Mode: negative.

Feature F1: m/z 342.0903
104.0508:11[C7H6N-] 110.8742:3 121.0296:9[C7H5O2-] 126.9958:88[C6H4ClO-] 131.0377:7 131.0867:8[C10H11-] 135.0088:5 148.0406:9[C8H6NO2-] 151.0318:12[C9H8Cl-] 163.0766:17[C10H11O2-] 165.0478:20[C10H10Cl-] 167.0633:53[C10H12Cl-] 211.0532:100[C11H12ClO2-] 212.0571:6 315.0803:18[C18H16ClO3- (loss of HCN)] 315.1125:4
ID: Ion C19H17ClNO3-, likely [M-H]- of C19H18ClNO3; structure open. Energy setting: 27.5.
Ranked candidates for C19H18ClNO3 [M-H]-: CC(C)C(C(=O)OC(C#N)c1cccc(O)c1)c1ccc(Cl)cc1 0.47; other 0.53

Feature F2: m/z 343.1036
59.0139:44[C2H3O2-] 68.9975:10[C3HO2-] 71.0139:23[C3H3O2-] 72.9929:2 85.0295:5[C4H5O2-] 89.0246:21[C3H5O3-] 101.0245:11[C4H5O3-] 113.0245:6[C5H5O3-] 119.0504:98[C8H7O-] 120.0537:4 163.0403:100[C9H7O3-] 164.0440:6 181.0509:4 343.1033:5[precursor]
ID: Ion C15H19O9-, likely [M-H]- of C15H20O9; structure open. Energy setting: 27.5.

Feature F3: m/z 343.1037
59.0137:4 71.0139:4[C3H3O2-] 81.0346:2 85.0294:2 87.0089:3 95.0140:3 108.0217:3 123.0089:30 137.0246:7[C7H5O3-] 138.0324:32[C7H6O3-•] 139.0039:3 153.0558:26[C8H9O3-] 166.9986:9 181.0868:3 182.0222:29[C8H6O5-•] 197.0456:100[C9H9O5-] 198.0491:5 343.1029:7[precursor]
ID: Ion C15H19O9-, likely [M-H]- of C15H20O9; structure open. Class: Tannins. Energy setting: 27.5.

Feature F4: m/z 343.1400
57.0345:2 58.0061:2 59.0138:100[C2H3O2-] 71.0139:62[C3H3O2-] 72.9931:5[C2HO3-] 73.0294:4[C3H5O2-] 83.0139:5[C4H3O2-] 85.0296:14[C4H5O2-] 89.0245:64[C3H5O3-] 90.0277:2 95.0139:4[C5H3O2-] 101.0245:34[C4H5O3-] 113.0246:25[C5H5O3-] 119.0352:31[C4H7O4-] 143.0345:3 161.0451:3 163.0766:18[C10H11O2-] 179.0558:4[C6H11O6-] 181.0872:7[C10H13O3-] 223.0614:2 255.1072:2 343.1407:14[precursor]
ID: Ion C16H23O8-, likely [M-H]- of C16H24O8; structure open. Energy setting: 27.5.

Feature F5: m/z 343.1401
59.0138:100[C2H3O2-] 71.0140:5[C3H3O2-] 85.0298:3 101.0245:4 113.0247:2 161.0457:2 181.0873:5[C10H13O3-] 325.0713:5
ID: Ion C16H23O8-, likely [M-H]- of C16H24O8; structure open. Energy setting: 27.5.

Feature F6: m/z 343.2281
57.0344:3[C3H5O-] 59.0140:4[C2H3O2-] 61.9884:1 109.0295:1[C6H5O2-] 135.0815:1[C9H11O-] 137.0247:2[C7H5O3-] 138.0324:2[C7H6O3-•] 153.0552:1[C8H9O3-] 212.0982:1 271.2058:1 299.2040:1 325.2161:1 329.1408:1 343.2278:100[precursor]
ID: The ion is C22H31O3-. Class: Steroids and steroid derivatives. Energy setting: 27.5.

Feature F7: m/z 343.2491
59.0137:2 69.0928:5 69.0970:2 121.1025:9[C9H13-] 125.0969:2 137.0971:3[C9H13O-] 139.1131:7[C9H15O-] 151.0401:2 171.1028:72[C9H15O3-] 172.1064:2 211.1338:1 299.1995:4 343.2492:100[precursor]
ID: Ion C19H35O5-, likely [M-H]- of C19H36O5; structure open. Energy setting: 27.5.
Ranked candidates for C19H36O5 [M-H]-: 9,13-dihydroxy-10-methoxyoctadec-11-enoic acid, CCCCCC(O)C=CC(OC)C(O)CCCCCCCC(=O)O 0.30; 9,12-dihydroxy-13-methoxyoctadec-10-enoic acid, CCCCCC(OC)C(O)C=CC(O)CCCCCCCC(=O)O 0.06; 9,13-dihydroxy-12-methoxyoctadec-10-enoic acid, CCCCCC(O)C(C=CC(O)CCCCCCCC(=O)O)OC 0.05; other 0.59

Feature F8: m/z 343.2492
69.0345:1 83.0503:1 97.0660:1 99.0816:5[C6H11O-] 121.1024:6[C9H13-] 125.0972:2[C8H13O-] 127.1128:2[C8H15O-] 137.0974:2[C9H13O-] 139.1134:1 165.0927:1 171.1029:39[C9H15O3-] 172.1060:2 193.1232:9 211.1343:3[C12H19O3-] 225.1496:12[C13H21O3-] 226.1532:1 243.1595:5 293.2125:3[C18H29O3- (loss of CH6O2)] 311.2262:1 325.2378:1 343.2490:100[precursor]
ID: Ion C19H35O5-, likely [M-H]- of C19H36O5; structure open. Class: Fatty Acyls. Energy setting: 27.5.
Ranked candidates for C19H36O5 [M-H]-: 9,13-dihydroxy-12-methoxyoctadec-10-enoic acid, CCCCCC(O)C(C=CC(O)CCCCCCCC(=O)O)OC 0.30; 9,13-dihydroxy-10-methoxyoctadec-11-enoic acid, CCCCCC(O)C=CC(OC)C(O)CCCCCCCC(=O)O 0.05; 12,13-dihydroxy-11-methoxy-9-octadecenoic acid, CCCCCC(O)C(O)C(C=CCCCCCCCC(=O)O)OC 0.04; other 0.61

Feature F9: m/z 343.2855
59.0139:100[C2H3O2-] 85.0661:2 109.0300:3 137.0245:3 138.0325:4 283.2640:8[C18H35O2- (loss of C2H4O2)] 329.1391:3 343.2855:76[precursor]
ID: Ion C20H39O4-, likely [M-H]- of C20H40O4; structure open. Energy setting: 27.5.
Ranked candidates for C20H40O4 [M-H]-: 3,20-dihydroxyicosanoic acid, O=C(O)CC(O)CCCCCCCCCCCCCCCCCO 0.13; 3,8-dihydroxyicosanoic acid, CCCCCCCCCCCCC(O)CCCCC(O)CC(=O)O 0.12; 19-dihydroxyicosanoic acid, CC(O)CCCCCCCCCCCCCCCC(O)CC(=O)O 0.03; other 0.72

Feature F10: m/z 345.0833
59.0138:21[C2H3O2-] 71.0137:2 71.0503:10[C4H7O-] 78.9591:2 95.0501:2 97.0295:14[C5H5O2-] 111.0201:5 123.0453:9[C7H7O2-] 139.0402:100[C7H7O3-] 140.0435:5 151.0512:2 163.0401:4 165.0557:7[C9H9O3-] 183.0304:3 183.0663:4 201.0253:6[C4H9O9-] 202.9878:3 203.0228:5 211.0018:2 213.0519:9 345.0831:8[precursor]
ID: Ion C14H17O10-, likely [M-H]- of C14H18O10; structure open. Class: Organooxygen compounds. Energy setting: 27.5.

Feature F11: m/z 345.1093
59.0139:16[C2H3O2-] 71.0139:9[C3H3O2-] 85.0295:4[C4H5O2-] 89.0247:5[C3H5O3-] 95.0378:3 101.0246:3[C4H5O3-] 106.0663:5[C7H8N-] 119.0354:3[C4H7O4-] 124.0770:9[C7H10NO-] 132.0457:37[C8H6NO-] 133.0535:21[C8H7NO-•] 134.0616:5[C8H8NO-] 165.0433:27[C8H7NO3-•] 177.0431:3 183.1027:30 186.0924:4[C12H12NO-] 191.0560:12[C7H11O6-] 209.0333:7[C9H7NO5-•] 214.1238:7[C14H16NO-] 215.1182:6 229.0983:3[C13H13N2O2-] 257.1298:24[C15H17N2O2- (loss of C2O4)] 267.0667:6[C16H11O4- (loss of CH6N2O2)] 282.0894:5 283.1092:8[C16H15N2O3- (loss of CH2O3)] 297.1138:6 301.1197:19[C16H17N2O4- (loss of CO2)] 345.1092:100[precursor]
ID: Ion C17H17N2O6-, likely [M-H]- of C17H18N2O6; structure open. Energy setting: 27.5.

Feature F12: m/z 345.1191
58.0062:4 59.0139:75[C2H3O2-] 65.0396:7[C5H5-] 71.0139:38[C3H3O2-] 72.9931:3 80.0268:13[C5H4O-•] 85.0295:8[C4H5O2-] 87.0087:4 89.0245:36[C3H5O3-] 93.0710:6[C7H9-] 101.0244:20[C4H5O3-] 103.0555:84[C8H7-] 104.0585:4 106.0425:40[C7H6O-•] 109.0658:3 113.0247:15[C5H5O3-] 119.0351:12[C4H7O4-] 119.0503:13[C8H7O-] 121.0304:3 121.0661:100[C8H9O-] 122.0691:6 139.0396:3 139.0763:5[C8H11O2-] 165.0557:70[C9H9O3-] 166.0594:3 168.0066:4 183.0299:10[C8H7O5-] 345.1200:10[precursor]
ID: Ion C15H21O9-, likely [M-H]- of C15H22O9; structure open. Energy setting: 27.5.
Ranked candidates for C15H22O9 [M-H]-: aucubin, OCC1=CC(O)C2C=COC(OC3OC(CO)C(O)C(O)C3O)C12 0.22; 8-epi-Grandifloric acid, O=C(O)C1CCC2C=COC(OC3OC(CO)C(O)C(O)C3O)C21 0.12; other 0.66

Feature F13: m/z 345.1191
59.0138:69[C2H3O2-] 71.0138:22[C3H3O2-] 71.0502:10[C4H7O-] 73.0294:4[C3H5O2-] 83.0139:5[C4H3O2-] 85.0295:8[C4H5O2-] 87.0092:2 89.0245:9[C3H5O3-] 93.0344:4 95.0504:3 97.0297:14[C5H5O2-] 101.0244:10[C4H5O3-] 108.0217:6 113.0245:7[C5H5O3-] 119.0346:3 120.9968:3 123.0450:6[C7H7O2-] 139.0402:100[C7H7O3-] 140.0439:3 149.0248:5[C8H5O3-] 149.8682:2 161.0458:9[C6H9O5-] 161.0971:3 163.0403:2 165.0918:2 183.0293:3 183.1028:7[C10H15O3-] 191.0565:13[C7H11O6-]
ID: The ion is C15H21O9-. Energy setting: 27.5.

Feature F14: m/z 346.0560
59.0138:43 60.0172:4 61.9884:33 71.0138:5 78.9591:63[O3P-] 93.0346:6 96.9697:14[H2O4P-] 101.0245:3 107.0366:2[C4H3N4-] 112.0404:2 120.9697:6[C2H2O4P-] 134.0474:37[C5H4N5-] 140.0434:2 166.0511:7 173.0460:5 191.0564:11 192.0601:3 201.0259:5 202.0273:15 203.0231:17 204.0003:12 204.0267:5 211.0015:100[C5H8O7P-] 212.0045:2 286.0848:2 287.0600:4 346.0564:7[precursor]
ID: Formula C10H14N5O7P, ion [M-H]-. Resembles 3'-AMP (Nc1ncnc2c1ncn2C1OC(CO)C(OP(=O)(O)O)C1O) but not peak for peak; possibly an isomer. Energy setting: 27.5.

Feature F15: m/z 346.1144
59.0139:34[C2H3O2-] 71.0138:27[C3H3O2-] 73.0295:10[C3H5O2-] 75.0090:5[C2H3O3-] 83.0139:8[C4H3O2-] 84.0458:5[C4H6NO-] 85.0295:11[C4H5O2-] 89.0244:11[C3H5O3-] 93.0348:4 94.0300:3 101.0245:15[C4H5O3-] 110.0249:7[C5H4NO2-] 112.0406:59[C5H6NO2-] 113.0244:19[C5H5O3-] 119.0351:3 122.0612:4 124.0405:47[C6H6NO2-] 140.0717:9[C7H10NO2-] 161.0459:5[C6H9O5-] 166.0510:90[C8H8NO3-] 173.0453:3 184.0616:100[C8H10NO4-] 185.0649:3 191.0567:5[C7H11O6-] 198.0775:3 208.0616:9[C10H10NO4-] 226.0721:28[C10H12NO5-] 256.0824:3
ID: The ion is C14H20NO9-. Energy setting: 27.5.

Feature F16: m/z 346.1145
59.0138:21[C2H3O2-] 71.0139:14[C3H3O2-] 73.0294:3 85.0294:3 89.0245:4[C3H5O3-] 95.0504:4[C6H7O-] 101.0244:4[C4H5O3-] 112.0406:41[C5H6NO2-] 113.0245:4 124.0405:18[C6H6NO2-] 126.0560:4 140.0721:5[C7H10NO2-] 154.0510:7[C7H8NO3-] 161.0454:3 166.0510:100[C8H8NO3-] 167.0547:3 182.0824:35[C9H12NO3-] 184.0616:24[C8H10NO4-] 191.0565:4[C7H11O6-] 208.0615:3 226.0721:13[C10H12NO5-] 328.1029:2 346.1147:19[precursor]
ID: Ion C14H20NO9-, likely [M-H]- of C14H21NO9; structure open. Energy setting: 27.5.

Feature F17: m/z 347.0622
57.0344:10[C3H5O-] 59.0138:40[C2H3O2-] 71.0139:48[C3H3O2-] 73.0295:31[C3H5O2-] 78.9592:10 81.0344:7[C5H5O-] 83.0140:12[C4H3O2-] 85.0296:16[C4H5O2-] 87.0090:10[C3H3O3-] 89.0245:17[C3H5O3-] 93.0347:58[C6H5O-] 99.0088:26[C4H3O3-] 101.0245:30[C4H5O3-] 111.0089:19[C5H3O3-] 111.0452:23[C6H7O2-] 112.9881:29[C4HO4-] 113.0248:8[C5H5O3-] 125.0246:8[C6H5O3-] 129.0195:22[C5H5O4-] 137.0247:16[C7H5O3-] 142.9988:58[C5H3O5-] 155.0349:11[C7H7O4-] 173.0094:25[C6H5O6-] 173.0456:100[C7H9O5-] 191.0566:21[C7H11O6-] 216.0561:8 287.0625:26 309.0831:11
ID: Ion formula probably C13H15O11-. Energy setting: 27.5.

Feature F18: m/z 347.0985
59.0137:4[C2H3O2-] 71.0395:5 73.0294:22[C3H5O2-] 83.0500:6[C5H7O-] 85.0298:4 93.0347:48[C6H5O-] 100.8538:4 111.0449:19[C6H7O2-] 137.0246:12[C7H5O3-] 155.0351:10[C7H7O4-] 162.9777:4 173.0456:100[C7H9O5-] 174.0487:8
ID: The ion is C14H19O10-. Energy setting: 27.5.

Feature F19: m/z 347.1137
59.0137:5[C2H3O2-] 71.0138:3 89.0245:3 91.0191:2 96.9603:4 108.0219:20[C6H4O2-•] 121.0297:5[C7H5O2-] 123.0453:15[C7H7O2-] 135.0453:19[C8H7O2-] 149.0245:43[C8H5O3-] 152.0117:41[C7H4O4-•] 164.0480:100[C9H8O3-•] 165.0515:5 167.0350:64[C8H7O4-] 168.0382:3 179.0715:65[C10H11O3-] 180.0751:2 347.1160:3[precursor]
ID: The ion is C18H19O7-. Energy setting: 27.5.

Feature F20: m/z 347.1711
55.0187:4[C3H3O-] 57.0344:4[C3H5O-] 58.0060:4 59.0138:100[C2H3O2-] 71.0138:92[C3H3O2-] 72.9931:5[C2HO3-] 73.0295:20[C3H5O2-] 83.0138:8[C4H3O2-] 85.0296:32[C4H5O2-] 87.0089:4[C3H3O3-] 89.0245:66[C3H5O3-] 95.0137:6[C5H3O2-] 97.0660:4 99.0088:6[C4H3O3-] 101.0245:66[C4H5O3-] 113.0246:39[C5H5O3-] 119.0351:30[C4H7O4-] 125.0247:4[C6H5O3-] 131.0347:3 143.0354:8[C6H7O4-] 149.0461:2 159.0301:6[C6H7O5-] 161.0456:33[C6H9O5-] 179.0563:11[C6H11O6-] 185.0827:3 185.1186:4[C10H17O3-] 347.1706:27[precursor]
ID: Ion C16H27O8-, likely [M-H]- of C16H28O8; structure open. Energy setting: 27.5.

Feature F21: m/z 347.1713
55.0187:4[C3H3O-] 57.0344:4[C3H5O-] 58.0059:5 59.0138:100[C2H3O2-] 71.0139:92[C3H3O2-] 72.9932:5[C2HO3-] 73.0295:15[C3H5O2-] 83.0140:8[C4H3O2-] 85.0296:26[C4H5O2-] 87.0089:5[C3H3O3-] 89.0245:67[C3H5O3-] 95.0141:7[C5H3O2-] 97.0297:2[C5H5O2-] 99.0089:7[C4H3O3-] 101.0245:58[C4H5O3-] 109.0297:2 113.0245:40[C5H5O3-] 119.0351:28[C4H7O4-] 125.0246:6[C6H5O3-] 131.0352:4[C5H7O4-] 143.0351:8 149.0451:2 159.0298:6[C6H7O5-] 161.0456:34[C6H9O5-] 179.0560:11 185.1189:7[C10H17O3-] 347.1723:22[precursor]
ID: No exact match. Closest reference: 2-(6-hydroxy-2,6-dimethylocta-2,7-dienoxy)-6-(hydroxymethyl)oxane-3,4,5-triol, C=CC(C)(O)CCC=C(C)COC1OC(CO)C(O)C(O)C1O ([M-H]- 331.1762), shifted by +15.9949 (+O). That gives C16H28O8 ([M-H]-). Suggests an extra oxygen (hydroxylated or oxidized form). Energy setting: 27.5.

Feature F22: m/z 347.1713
55.0188:2 57.0344:1 58.0059:2 59.0138:54[C2H3O2-] 71.0139:30[C3H3O2-] 72.9930:2 73.0294:4[C3H5O2-] 83.0139:4[C4H3O2-] 85.0295:9[C4H5O2-] 87.0089:1 89.0245:23[C3H5O3-] 95.0140:3[C5H3O2-] 99.0090:2 101.0245:22[C4H5O3-] 113.0246:11[C5H5O3-] 119.0352:8[C4H7O4-] 131.0346:1 161.0455:3[C6H9O5-] 167.1079:21[C10H15O2-] 169.1243:1 185.1184:11[C10H17O3-] 303.1807:1 347.1711:100[precursor]
ID: Ion C16H27O8-, likely [M-H]- of C16H28O8; structure open. Energy setting: 27.5.

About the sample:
Study organism: Schisandra chinensis
Instrument: Q Exactive
Data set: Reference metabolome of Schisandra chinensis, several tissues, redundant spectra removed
